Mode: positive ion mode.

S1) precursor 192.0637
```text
	101.0379 / 9 [C8H5+]
	107.0490 / 11 [C7H7O+]
	116.0500 / 7 [C8H6N+]
	118.0655 / 18 [C8H8N+]
	119.0494 / 14 [C8H7O+]
	120.0563 / 7
	128.0455 / 7
	135.0463 / 8
	146.0590 / 100 [C9H8NO+]
	147.0627 / 23
```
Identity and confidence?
Ion formula C10H10NO3+; adduct and structure open. tR 1.2 min.

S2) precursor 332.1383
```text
	204.0680 / 24
	205.0772 / 18 [C11H10FN2O+]
	231.0555 / 49 [C12H8FN2O2+]
	231.0906 / 18
	245.1066 / 100
	246.1099 / 22
	268.1430 / 19
	288.1513 / 59 [C16H19FN3O+]
	314.1302 / 44 [C17H17FN3O2+]
	332.1374 / 41 [precursor]
```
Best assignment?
Ion formula C17H19FN3O3+; adduct and structure open. tR 3.0 min.

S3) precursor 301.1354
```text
	180.0795 / 33 [C13H10N+]
	187.0448 / 10
	198.0357 / 100 [C12H8NS+]
	199.0396 / 14
	208.1081 / 10
	212.0511 / 33 [C13H10NS+]
	223.0437 / 11
	239.0746 / 54
	256.0774 / 24 [C15H14NOS+]
	301.1353 / 41 [precursor]
```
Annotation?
C17H21N2OS+; most likely C17H20N2OS as [M+H]+. No structure assigned. Likely class: Benzothiazines. tR 3.7 min.
Ranked candidates for C17H20N2OS [M+H]+: 45% Promethazine sulfoxide, CC(CN1c2ccccc2S(=O)c2ccccc21)N(C)C | 18% promazine sulfoxide, CN(C)CCCN1c2ccccc2S(=O)c2ccccc21 | 5% CN(C)CCC[N+]1([O-])c2ccccc2Sc2ccccc21 | 32% something else

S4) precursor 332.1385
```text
	191.0585 / 29 [C10H8FN2O+]
	203.0594 / 36
	204.0679 / 32
	231.0536 / 48 [C12H8FN2O2+]
	231.0917 / 30
	245.1065 / 100
	246.1080 / 54
	288.1485 / 79 [C16H19FN3O+]
	314.1279 / 90 [C17H17FN3O2+]
	332.1374 / 67 [precursor]
```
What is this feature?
C17H19FN3O3+; most likely C17H18FN3O3 as [M+H]+. No structure assigned. Likely class: Quinolines and derivatives. tR 3.7 min.

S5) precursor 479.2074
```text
	167.0834 / 8
	182.0948 / 10
	210.0904 / 8 [C14H12NO+]
	211.1100 / 15
	224.0829 / 10 [C12H15ClNO+]
	238.1214 / 100
	239.1255 / 13
	268.1320 / 47 [C17H18NO2+]
	269.1345 / 12
	479.2075 / 9 [precursor]
```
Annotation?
C28H32ClN2O3+; most likely C28H31ClN2O3 as [M+H]+. No structure assigned. tR 5.8 min.

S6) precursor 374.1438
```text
	98.0818 / 10
	113.1066 / 53 [C6H13N2+ (piece *CN1CCN(C)CC1)]
	141.1375 / 100 [C8H17N2+ (piece *CCCN1CCN(C)CC1)]
	142.1408 / 6
	214.0400 / 13
	239.0745 / 15
	246.0124 / 23 [C13H9ClNS+ (piece *CN1c2ccccc2Sc2ccc(Cl)cc21)]
	247.0130 / 6
	248.0079 / 7
	374.1435 / 43 [precursor]
```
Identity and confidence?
Neutral formula C20H24ClN3S ([M+H]+); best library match prochlorperazine, SMILES CN1CCN(CCCN2c3ccccc3Sc3ccc(Cl)cc32)CC1. tR 5.9 min.

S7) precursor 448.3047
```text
	147.1160 / 25 [C11H15+]
	199.1469 / 30 [C15H19+]
	209.1325 / 38 [C16H17+]
	213.1639 / 29 [C16H21+]
	227.1404 / 52 [C16H19O+]
	227.1764 / 41 [C17H23+]
	319.2403 / 85 [C24H31+]
	337.2487 / 100 [C24H33O+]
	412.2820 / 64 [C26H38NO3+]
	413.2837 / 27
```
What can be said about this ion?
Ion formula C26H42NO5+; adduct and structure open. tR 6.2 min.

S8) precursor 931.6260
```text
	337.2515 / 21 [C24H33O+]
	338.2550 / 6
	412.2840 / 100
	413.2868 / 26
	430.2943 / 60 [C26H40NO4+]
	431.2971 / 14
	448.3045 / 23 [C26H42NO5+]
	449.3069 / 6
	466.3154 / 27 [C26H44NO6+]
	467.3180 / 9
```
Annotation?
Ion formula C52H87N2O12+; adduct and structure open. tR 6.2 min.
Ranked candidates for C26H43NO6 [2M+H]+: 30% glycocholic acid, CC(CCC(=O)NCC(=O)O)C1CCC2C3C(O)CC4CC(O)CCC4(C)C3CC(O)C12C | 70% something else

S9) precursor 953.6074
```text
	120.0800 / 94
	129.1016 / 31
	159.0910 / 26 [C10H11N2+]
	201.1050 / 30
	229.0980 / 35
	230.1111 / 27
	341.1429 / 26
	376.1674 / 48
	488.2974 / 100
	489.2975 / 34
```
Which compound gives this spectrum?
Ion formula C52H86N2NaO12+; adduct and structure open. tR 6.3 min.

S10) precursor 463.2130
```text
	158.0809 / 6
	196.1109 / 14 [C14H14N+]
	209.1309 / 10
	213.1614 / 11 [C16H21+]
	227.1414 / 11 [C16H19O+]
	252.1370 / 100 [C17H18NO+ (piece *CCC(C(=O)NC)(c1ccccc1)c1ccccc1)]
	253.1404 / 13
	319.2394 / 12
	337.2510 / 21
	412.2834 / 25
```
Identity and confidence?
desmethyl loperamide, CNC(=O)C(CCN1CCC(O)(c2ccc(Cl)cc2)CC1)(c1ccccc1)c1ccccc1; C28H31ClN2O2, [M+H]+. No standard was run. tR 6.4 min.
Ranked candidates for C28H31ClN2O2 [M+H]+: 94% desmethyl loperamide, CNC(=O)C(CCN1CCC(O)(c2ccc(Cl)cc2)CC1)(c1ccccc1)c1ccccc1 | 6% something else

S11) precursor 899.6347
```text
	110.0707 / 9
	120.0798 / 20
	129.1021 / 31
	136.0739 / 21 [C8H10NO+]
	159.0904 / 12 [C10H11N2+]
	339.2674 / 11 [C24H35O+]
	414.2985 / 100 [C26H40NO3+]
	415.3024 / 25
	432.3098 / 38 [C26H42NO4+]
	433.3096 / 9
```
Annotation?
Ion formula C52H87N2O10+; adduct and structure open. tR 7.1 min.

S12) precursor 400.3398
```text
	115.9622 / 5
	117.9588 / 5
	144.1004 / 26 [C7H14NO2+]
	169.0790 / 5
	239.2341 / 11 [C16H31O+]
	257.2453 / 5 [C16H33O2+]
	311.9499 / 5
	341.2661 / 25 [C20H37O4+]
	342.2781 / 4
	400.3401 / 100 [precursor]
```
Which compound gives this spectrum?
Ion formula C23H46NO4+; adduct and structure open. Likely class: Fatty Acyls. tR 9.1 min.

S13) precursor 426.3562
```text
	112.9980 / 5
	144.1002 / 22 [C7H14NO2+]
	169.0201 / 6
	247.2408 / 6 [C18H31+]
	283.1917 / 7 [C16H27O4+]
	297.2039 / 6 [C17H29O4+]
	313.2707 / 5 [C19H37O3+]
	324.3266 / 9 [C21H42NO+]
	367.2808 / 9 [C22H39O4+]
	426.3564 / 100 [precursor]
```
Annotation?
Ion formula C25H48NO4+; adduct and structure open. Likely class: Fatty Acyls. tR 9.3 min.

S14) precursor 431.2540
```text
	105.0740 / 11
	112.9987 / 46 [CH6O4P+]
	169.0247 / 100 [C4H10O5P+]
	177.9725 / 7
	189.1398 / 8
	205.0236 / 8 [C7H10O5P+]
	311.3048 / 8
	371.9735 / 7
	376.2605 / 8
	429.3215 / 17
```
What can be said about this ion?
Ion formula C22H40O6P+; adduct and structure open. Another ion of the same compound would help confirm this. tR 9.8 min.

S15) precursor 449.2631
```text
	109.0987 / 7
	112.9987 / 88 [CH6O4P+]
	135.1153 / 11 [C10H15+]
	147.1190 / 7
	169.0252 / 100 [C4H10O5P+]
	187.0351 / 17 [C4H12O6P+]
	263.2339 / 8 [C18H31O+]
	337.2728 / 80 [C21H37O3+]
	338.2741 / 17
	339.2872 / 39 [C21H39O3+]
```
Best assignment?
C22H42O7P+; most likely C22H41O7P as [M+H]+. No structure assigned. tR 9.8 min.
Ranked candidates for C22H41O7P [M+H]+: 44% CCCCCC=CCC=CCCCCCCCC(=O)OCC(O)COP(=O)(O)OC | 5% CCCCCC=CCC=CCCCCCCCC(=O)OC(CO)COP(=O)(O)OC (in silico) | 51% something else

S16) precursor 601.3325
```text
	98.9840 / 5 [H4O4P+]
	155.0097 / 20 [C3H8O5P+]
	173.0201 / 7 [C3H10O6P+]
	205.0435 / 4
	261.0386 / 8 [C13H9O6+]
	335.0727 / 12 [C9H20O11P+]
	339.2889 / 9 [C21H39O3+]
	341.3030 / 100 [C21H41O3+]
	342.3059 / 29
	343.3078 / 5
```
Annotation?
[M+H]+ of LPI 18:0, C27H53O12P. tR 10.2 min.

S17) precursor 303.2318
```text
	91.0540 / 39 [C7H7+]
	119.0858 / 46 [C9H11+]
	121.1001 / 94 [C9H13+]
	131.0858 / 90 [C10H11+]
	133.1010 / 81 [C10H13+]
	135.1166 / 51 [C10H15+]
	145.0983 / 46
	147.1152 / 100 [C11H15+]
	159.1175 / 37 [C12H15+]
	161.1311 / 52 [C12H17+]
```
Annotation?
Ion formula C20H31O2+; adduct and structure open. tR 10.4 min.

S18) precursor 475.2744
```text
	134.9801 / 25 [CH5NaO4P+]
	176.9891 / 5
	209.0148 / 20
	341.3004 / 44 [C21H41O3+]
	342.3040 / 13
	381.2920 / 12 [C21H42NaO4+]
	443.2458 / 6
	457.2623 / 6 [C22H43NaO6P+]
	473.2553 / 9
	475.2743 / 100 [precursor]
```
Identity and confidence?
C22H45NaO7P+; most likely C22H45O7P as [M+Na]+. No structure assigned. Likely class: Glycerophospholipids. tR 11.5 min.
Ranked candidates for C22H45O7P [M+Na]+: 51% CCCCCCCCCCCCCCCCCC(=O)OCC(O)COP(=O)(O)OC | 4% CCCCCCCCCCCCCCCCCC(=O)OC(CO)COP(=O)(O)OC (in silico) | 45% something else

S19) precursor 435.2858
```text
	94.9883 / 2
	103.9868 / 2
	112.9990 / 70 [CH6O4P+]
	115.0018 / 2
	141.0751 / 2
	151.0132 / 2
	168.9026 / 2
	169.0247 / 100 [C4H10O5P+]
	170.0282 / 10
	345.3219 / 2
```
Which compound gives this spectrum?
C22H44O6P+; most likely C22H43O6P as [M+H]+. No structure assigned. tR 12.0 min.
Ranked candidates for C22H43O6P [M+H]+: 15% CCCCCCCCC=CCCCCCCC=COCC(O)COP(=O)(O)OC (in silico) | 85% something else

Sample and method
Species: Homo sapiens
Instrument: maXis
Sample: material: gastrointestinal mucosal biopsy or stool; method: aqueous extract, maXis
Title: Human dataset
